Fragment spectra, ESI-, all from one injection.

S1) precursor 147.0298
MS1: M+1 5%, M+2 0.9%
LARGE, >15%: m/z 129.0191 [C5H5O4- loss of H2O],85.0294 [C4H5O2- loss of CH2O3],103.0399 [C4H7O3- loss of CO2],101.0242 [C4H5O3- loss of CH2O2],147.0297 [C5H7O5- (precursor)]
SMALL, <15%: m/z 57.0345 [C3H5O- loss of C2H2O4],130.0223
ID: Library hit: 2-Hydroxyglutaric acid; C5H8O5; [M-H]-; O=C(O)CCC(O)C(=O)O. Alternative with the same formula: 3-Hydroxyglutaric acid (O=C(O)CC(O)CC(=O)O). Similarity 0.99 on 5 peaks. Retention time: 0.9 min. CE 30.

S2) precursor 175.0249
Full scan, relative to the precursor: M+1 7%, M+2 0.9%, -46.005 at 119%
LARGE, >15%: m/z 157.0140 [C6H5O5- loss of H2O],87.0450 [C4H7O2- loss of C2O4],69.0345 [C4H5O-]
SMALL, <15%: m/z 175.0246 [C6H7O6- (precursor)],113.0242 [C5H5O3- loss of CH2O3],132.0663,131.0348 [C5H7O4- loss of CO2],146.9610,85.0294 [C4H5O2- loss of C2H2O4],132.0861
ID: [M-H]-, C6H8O6, O=C(O)CC(CC(=O)O)C(=O)O, Tricarballylic acid [level 2]. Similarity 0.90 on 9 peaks. Retention time: 0.9 min. CE 30.

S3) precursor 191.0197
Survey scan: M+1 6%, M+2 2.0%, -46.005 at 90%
LARGE, >15%: m/z 111.0086 [C5H3O3- loss of CH4O4],87.0086 [C3H3O3-],85.0294 [C4H5O2-],191.0191 [C6H7O7- (precursor)]
SMALL, <15%: m/z 129.0193 [C5H5O4- loss of CH2O3],57.0345 [C3H5O-],79.9572,173.0452,173.0093 [C6H5O6- loss of H2O],147.0296 [C5H7O5- loss of CO2]
ID: C6H8O7, seen as [M-H]-. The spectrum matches Citric acid, O=C(O)CC(O)(CC(=O)O)C(=O)O (MSI level 2). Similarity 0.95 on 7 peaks. Retention time: 1.3 min. CE 30.

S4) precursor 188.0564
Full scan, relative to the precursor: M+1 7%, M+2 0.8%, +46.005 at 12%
LARGE, >15%: m/z 128.0351 [C5H6NO3- (piece *CC(NC(C)=O)C(=O)O)],102.0559 [C4H8NO2- loss of C3H2O3],188.0562 [C7H10NO5- (precursor)],144.0664 [C6H10NO3- loss of CO2],59.0138 [C2H3O2- acetate or sugar cross-ring ion],170.0457 [C7H8NO4- loss of H2O],100.0766 [C5H10NO- loss of C2O4]
SMALL, <15%: m/z 146.0457 [C5H8NO4- loss of C2H2O],58.0298 [C2H4NO-],126.0557 [C6H8NO2- loss of CH2O3]
ID: [M-H]- of N-acetyl-dl-glutamic acid (C7H11NO5); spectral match. CC(=O)NC(CCC(=O)O)C(=O)O. Retention time: 1.3 min. CE 30.

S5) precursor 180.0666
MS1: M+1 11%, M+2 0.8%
LARGE, >15%: m/z 180.0664 [C9H10NO3- (precursor)],163.0399 [C9H7O3- loss of NH3],119.0500 [C8H7O- loss of CH3NO2],72.0090 [C2H2NO2-],93.0344 [C6H5O- (piece *c1ccc(O)cc1)]
SMALL, <15%: m/z 136.0401,74.0247 [C2H4NO2- glycinate],106.0423,164.0432,107.0504 [C7H7O- (piece *Cc1ccc(O)cc1)]
ID: [M-H]- of Tyrosine (C9H11NO3); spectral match. NC(Cc1ccc(O)cc1)C(=O)O. Retention time: 1.3 min. CE 30.

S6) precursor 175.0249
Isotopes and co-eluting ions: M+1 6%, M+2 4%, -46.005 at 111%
LARGE, >15%: m/z 157.0142 [C6H5O5- loss of H2O],87.0451 [C4H7O2- loss of C2O4],69.0346 [C4H5O-],113.0244 [C5H5O3- loss of CH2O3]
SMALL, <15%: m/z 175.0249 [C6H7O6- (precursor)],85.0294 [C4H5O2- loss of C2H2O4],131.0349 [C5H7O4- loss of CO2],132.0662,146.9610,87.0087
ID: Level 2: Tricarballylic acid | C6H8O6 | [M-H]- | O=C(O)CC(CC(=O)O)C(=O)O. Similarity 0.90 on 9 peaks. Retention time: 1.4 min. CE 30.

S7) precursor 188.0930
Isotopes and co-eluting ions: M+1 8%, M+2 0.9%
LARGE, >15%: m/z 188.0928 [C8H14NO4- (precursor)],142.0875 [C7H12NO2- loss of CH2O2],141.8680,114.0926 [C6H12NO- loss of C2H2O3],159.8788
SMALL, <15%: m/z 100.0766 [C5H10NO- loss of C3H4O3],100.9532,99.9254,58.0299 [C2H4NO-],61.9883
ID: The ion is C8H14NO4-. Confidence 0.99. Retention time: 2.2 min. CE 30.

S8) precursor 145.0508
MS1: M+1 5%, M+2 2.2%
LARGE, >15%: m/z 59.0138 [C2H3O2- loss of C4H6O2],83.0503 [C5H7O- loss of CH2O3],145.0502 [C6H9O4- (precursor)],102.1042,119.9197,93.0169,54.0759,58.9525
ID: The ion is C6H9O4-. Confidence 0.96. Retention time: 2.2 min. CE 30.

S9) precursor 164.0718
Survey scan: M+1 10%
LARGE, >15%: m/z 147.0451 [C9H7O2- loss of NH3],164.0716 [C9H10NO2- (precursor)],72.0091 [C2H2NO2- loss of C7H8]
SMALL, <15%: m/z 148.0485,91.0552
ID: Phenylalanine, NC(Cc1ccccc1)C(=O)O or a close isomer (C9H11NO2, [M-H]-). Confidence 0.96. Retention time: 2.6 min. CE 30.
Structure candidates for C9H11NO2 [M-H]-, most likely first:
- Phenylalanine, NC(Cc1ccccc1)C(=O)O 48%
- none of these 52%

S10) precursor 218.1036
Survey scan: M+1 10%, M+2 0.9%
LARGE, >15%: m/z 88.0404 [C3H6NO2-],146.0823 [C6H12NO3- (piece *NC(=O)C(O)C(C)(C)CO)],218.1035 [C9H16NO5- (precursor)]
SMALL, <15%: m/z 71.0139 [C3H3O2-],71.0503 [C4H7O- (piece *C(C)(C)CO)]
ID: C9H17NO5, seen as [M-H]-. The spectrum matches pantothenic acid, CC(C)(CO)C(O)C(=O)NCCC(=O)O (MSI level 2). Retention time: 3.4 min. CE 30.

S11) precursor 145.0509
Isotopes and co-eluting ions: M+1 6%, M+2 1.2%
LARGE, >15%: m/z 101.0606 [C5H9O2- loss of CO2],145.0509 [C6H9O4- (precursor)]
SMALL, <15%: m/z 83.0502 [C5H7O- loss of CH2O3],127.0397 [C6H7O3- loss of H2O],102.0556,87.9472
ID: The ion is C6H9O4-. Confidence 1.00. Retention time: 4.4 min. CE 30.

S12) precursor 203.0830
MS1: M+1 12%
LARGE, >15%: m/z 203.0828 [C11H11N2O2- (precursor)],116.0506 [C8H6N- (piece *c1c[nH]c2ccccc12)],74.0248 [C2H4NO2- glycinate],159.0929 [C10H11N2- loss of CO2],142.0663 [C10H8N- loss of CH3NO2],72.0092 [C2H2NO2-]
SMALL, <15%: m/z 186.0560 [C11H8NO2- loss of NH3],117.0540,130.0663 [C9H8N- (piece *Cc1c[nH]c2ccccc12)]
ID: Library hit: Tryptophan; C11H12N2O2; [M-H]-; NC(Cc1c[nH]c2ccccc12)C(=O)O. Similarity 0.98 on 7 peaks. Retention time: 4.5 min. CE 30.

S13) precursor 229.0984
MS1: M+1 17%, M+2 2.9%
LARGE, >15%: m/z 100.0403 [C4H6NO2-],229.0980 [C13H13N2O2- (precursor)],116.0504 [C8H6N-],185.1084 [C12H13N2- loss of CO2],142.0660 [C10H8N- loss of C3H5NO2],92.0504 [C6H6N-]
SMALL, <15%: m/z 183.0924 [C12H11N2- loss of CH2O2],72.0089 [C2H2NO2-],69.0787,102.0549
ID: Putatively Tetrahydroharman-3-carboxylic acid (C13H14N2O2, [M-H]-): CC1NC(C(=O)O)Cc2c1[nH]c1ccccc21. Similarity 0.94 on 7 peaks. Retention time: 5.7 min. CE 30.

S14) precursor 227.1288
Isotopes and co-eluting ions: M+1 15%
LARGE, >15%: m/z 227.1288 [C12H19O4- (precursor)]
SMALL, <15%: m/z 209.1185 [C12H17O3- loss of H2O],165.1292 [C11H17O- loss of CH2O3],183.1026 [C10H15O3- loss of C2H4O],153.1298,99.9256,66.0933,76.0544,66.8930,121.9301
ID: The ion is C12H19O4-. Confidence 0.98. Retention time: 6.1 min. CE 30.

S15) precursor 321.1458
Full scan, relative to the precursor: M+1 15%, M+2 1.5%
LARGE, >15%: m/z 136.0765 [C8H10NO-],259.1447 [C15H19N2O2- loss of CH2O3]
SMALL, <15%: m/z 138.0560 [C7H8NO2-],137.0603 [C8H9O2-],184.0610 [C8H10NO4-],138.0924 [C8H12NO-],321.1459 [C16H21N2O5- (precursor)],124.0767 [C7H10NO-],134.0607 [C8H8NO-],112.0404
ID: C16H21N2O5-; most likely C16H22N2O5 as [M-H]-. No structure assigned. Confidence 0.87. Retention time: 6.8 min. CE 30.

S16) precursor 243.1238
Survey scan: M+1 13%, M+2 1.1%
LARGE, >15%: m/z 243.1237 [C12H19O5- (precursor)],225.1130 [C12H17O4- loss of H2O],207.1026 [C12H15O3- loss of 2 H2O],99.0087 [C4H3O3- (piece *C(=O)CCC(=O)O)],199.1336 [C11H19O3- loss of CO2],181.1230 [C11H17O2- loss of CH2O3]
SMALL, <15%: m/z 61.9884,125.0970 [C8H13O-],59.0138 [C2H3O2- acetate or sugar cross-ring ion],163.1124 [C11H15O- loss of CH4O4]
ID: [M-H]- of 4-Oxododecanedioic acid (C12H20O5); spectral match. O=C(O)CCCCCCCC(=O)CCC(=O)O Shorthand FA 12:2;O3. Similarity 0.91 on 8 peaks. Retention time: 8.3 min. CE 30.

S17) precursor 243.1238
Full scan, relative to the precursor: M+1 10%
LARGE, >15%: m/z 243.1235 [C12H19O5- (precursor)],225.1129 [C12H17O4- loss of H2O],207.1022 [C12H15O3- loss of 2 H2O]
SMALL, <15%: m/z 99.0084 [C4H3O3- (piece *C(=O)CCC(=O)O)],181.1225 [C11H17O2- loss of CH2O3],199.1335 [C11H19O3- loss of CO2],61.9881,125.0972 [C8H13O-],125.0601,124.0855
ID: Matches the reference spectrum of 4-Oxododecanedioic acid. Formula C12H20O5, ion [M-H]-, structure O=C(O)CCCCCCCC(=O)CCC(=O)O. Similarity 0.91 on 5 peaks. Retention time: 8.9 min. CE 30.

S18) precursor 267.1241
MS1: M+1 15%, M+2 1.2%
LARGE, >15%: m/z 59.0139 [C2H3O2-],223.1341 [C13H19O3- loss of CO2]
SMALL, <15%: m/z 267.1241 [C14H19O5- (precursor)],207.1035,121.0296,129.9199,224.1381,54.0096,212.0821,83.0499
ID: C14H19O5-; most likely C14H20O5 as [M-H]-. No structure assigned. Confidence 0.97. Retention time: 9.2 min. CE 30.

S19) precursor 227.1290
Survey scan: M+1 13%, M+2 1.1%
LARGE, >15%: m/z 227.1287 [C12H19O4- (precursor)],209.1190 [C12H17O3- loss of H2O],165.1287 [C11H17O- loss of CH2O3]
SMALL, <15%: m/z 183.1388 [C11H19O2- loss of CO2],83.0505 [C5H7O-],57.0484,156.8665
ID: C12H19O4-; most likely C12H20O4 as [M-H]-. No structure assigned. Confidence 0.97. Retention time: 11.1 min. CE 30.

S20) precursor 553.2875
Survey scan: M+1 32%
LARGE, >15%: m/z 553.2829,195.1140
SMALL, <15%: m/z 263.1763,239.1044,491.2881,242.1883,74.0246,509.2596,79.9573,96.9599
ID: Not annotated. Retention time: 11.4 min. CE 30.

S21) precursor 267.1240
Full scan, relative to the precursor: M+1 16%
LARGE, >15%: m/z 223.1341 [C13H19O3- loss of CO2],267.1240 [C14H19O5- (precursor)],179.1441 [C12H19O- loss of C2O4]
SMALL, <15%: m/z 224.1371
ID: C14H19O5-; most likely C14H20O5 as [M-H]-. No structure assigned. Confidence 0.99. Retention time: 12.4 min. CE 30.
Structure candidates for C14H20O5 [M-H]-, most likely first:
- CCCCCc1oc(CCC(=O)O)c(C(=O)O)c1C 45%
- 2-(2-carboxyethyl)-4,5-dipropylfuran-3-carboxylic acid, CCCc1oc(CCC(=O)O)c(C(=O)O)c1CCC 4%
- none of these 51%

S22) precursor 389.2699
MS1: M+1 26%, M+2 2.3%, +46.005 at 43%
LARGE, >15%: m/z 389.2696 [C24H37O4- (precursor)]
SMALL, <15%: m/z 345.2798 [C23H37O2- loss of CO2],343.2642 [C23H35O2- loss of CH2O2],327.2693 [C23H35O- loss of CH2O3],353.2487 [C24H33O2- loss of 2 H2O],311.2380 [C22H31O- loss of C2H6O3],69.0346 [C4H5O-],363.2900,309.2221 [C22H29O- loss of C2H8O3]
ID: The ion is C24H37O4-. May be an in-source fragment. Confidence 1.00. Retention time: 13.1 min. CE 30.

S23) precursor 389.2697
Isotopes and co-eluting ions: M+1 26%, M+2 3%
LARGE, >15%: m/z 389.2696 [C24H37O4- (precursor)],135.0451 [C8H7O2-]
SMALL, <15%: m/z 371.2590 [C24H35O3- loss of H2O],122.0372 [C7H6O2-•],253.2173 [C16H29O2-],67.9260,319.2252,107.0499,327.2696,343.2637
ID: The ion is C24H37O4-. Confidence 1.00. Retention time: 14.0 min. CE 30.

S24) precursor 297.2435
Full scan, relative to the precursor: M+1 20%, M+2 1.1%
LARGE, >15%: m/z 297.2434 [C18H33O3- (precursor)]
SMALL, <15%: m/z 253.2536 [C17H33O- loss of CO2],139.1129 [C9H15O-],155.1443 [C10H19O-]
ID: C18H33O3-; most likely C18H34O3 as [M-H]-. No structure assigned. Confidence 0.91. Retention time: 14.1 min. CE 30.
Structure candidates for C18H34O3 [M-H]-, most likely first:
- 10-Oxooctadecanoic acid, CCCCCCCCC(=O)CCCCCCCCC(=O)O 16%
- 9-methyl-2-(5-methylhexyl)-3-oxodecanoic acid, CC(C)CCCCCC(=O)C(CCCCC(C)C)C(=O)O 3%
- none of these 81%

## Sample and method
Mass spectrometer: Thermo Scientific Q Exactive Plus
